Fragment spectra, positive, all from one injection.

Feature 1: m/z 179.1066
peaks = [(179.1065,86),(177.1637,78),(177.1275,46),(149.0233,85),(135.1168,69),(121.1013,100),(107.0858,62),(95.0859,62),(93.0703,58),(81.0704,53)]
Ion formula C11H15O2+; adduct and structure open. tR 14.3 min.
Assigned peaks: 81.0704 = C6H9+; 93.0703 = C7H9+; 95.0859 = C7H11+; 107.0858 = C8H11+; 121.1013 = C9H13+; 135.1168 = C10H15+; 179.1065 = C11H15O2+ (precursor)

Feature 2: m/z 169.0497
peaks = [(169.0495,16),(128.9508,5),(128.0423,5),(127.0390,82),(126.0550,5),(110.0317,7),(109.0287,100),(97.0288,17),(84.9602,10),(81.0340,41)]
Ion formula C8H9O4+; adduct and structure open. tR 12.4 min.
Assigned peaks: 81.0340 = C5H5O+; 97.0288 = C5H5O2+; 109.0287 = C6H5O2+; 127.0390 = C6H7O3+; 169.0495 = C8H9O4+ (precursor)

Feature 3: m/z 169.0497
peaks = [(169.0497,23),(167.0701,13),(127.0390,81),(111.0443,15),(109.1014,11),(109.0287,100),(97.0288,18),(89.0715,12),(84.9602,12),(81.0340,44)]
Ion formula C8H9O4+; adduct and structure open. tR 11.4 min.
Assigned peaks: 81.0340 = C5H5O+; 97.0288 = C5H5O2+; 109.0287 = C6H5O2+; 111.0443 = C6H7O2+; 127.0390 = C6H7O3+; 169.0497 = C8H9O4+ (precursor)

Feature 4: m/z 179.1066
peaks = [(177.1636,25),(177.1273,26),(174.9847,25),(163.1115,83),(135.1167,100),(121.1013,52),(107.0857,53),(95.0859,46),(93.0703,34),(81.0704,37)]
Ion formula C11H15O2+; adduct and structure open. tR 13.2 min.
Assigned peaks: 81.0704 = C6H9+; 93.0703 = C7H9+; 95.0859 = C7H11+; 107.0857 = C8H11+; 121.1013 = C9H13+; 135.1167 = C10H15+

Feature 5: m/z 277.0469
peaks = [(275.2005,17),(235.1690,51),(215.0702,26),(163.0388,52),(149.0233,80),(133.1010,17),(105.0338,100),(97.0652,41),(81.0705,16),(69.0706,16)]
Ion C12H14KO5+, likely [M+K]+ of C12H14O5; structure open. tR 10.7 min.
Assigned peaks: 69.0706 = C5H9+; 81.0705 = C6H9+; 97.0652 = C6H9O+; 105.0338 = C7H5O+; 133.1010 = C10H13+; 149.0233 = C8H5O3+; 163.0388 = C9H7O3+

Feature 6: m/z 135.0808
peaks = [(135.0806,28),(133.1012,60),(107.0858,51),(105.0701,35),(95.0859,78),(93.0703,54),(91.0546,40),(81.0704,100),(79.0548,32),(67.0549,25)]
Ion C9H11O+, likely [M+H]+ of C9H10O; structure open. tR 12.0 min.
Chance of each structure for C9H10O [M+H]+: Chavicol, C=CCc1ccc(O)cc1, p=10%; Cinnamic alcohol, OCC=Cc1ccccc1, p=9%; (4-Vinylphenyl)methanol, C=Cc1ccc(CO)cc1, p=3%; not listed, p=78%
Assigned peaks: 67.0549 = C5H7+; 79.0548 = C6H7+; 81.0704 = C6H9+; 91.0546 = C7H7+; 93.0703 = C7H9+; 105.0701 = C8H9+; 107.0858 = C8H11+; 135.0806 = C9H11O+ (precursor)

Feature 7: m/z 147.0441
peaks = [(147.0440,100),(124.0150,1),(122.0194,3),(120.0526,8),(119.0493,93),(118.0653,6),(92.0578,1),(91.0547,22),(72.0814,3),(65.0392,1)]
Ion formula C9H7O2+; adduct and structure open. tR 6.2 min.
Assigned peaks: 91.0547 = C7H7+; 119.0493 = C8H7O+; 147.0440 = C9H7O2+ (precursor)

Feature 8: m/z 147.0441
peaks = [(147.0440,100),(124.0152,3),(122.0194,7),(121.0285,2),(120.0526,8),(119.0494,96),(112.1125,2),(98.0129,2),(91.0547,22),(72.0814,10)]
Ion formula C9H7O2+; adduct and structure open. tR 5.5 min.
Assigned peaks: 91.0547 = C7H7+; 119.0494 = C8H7O+; 147.0440 = C9H7O2+ (precursor)

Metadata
Organism or sample type: Glycine max
Instrument: Q Exactive
Run details: method: positive ion mode, Q Exactive, MS2
Dataset: Glycine max (soybean)-MS2
Accession: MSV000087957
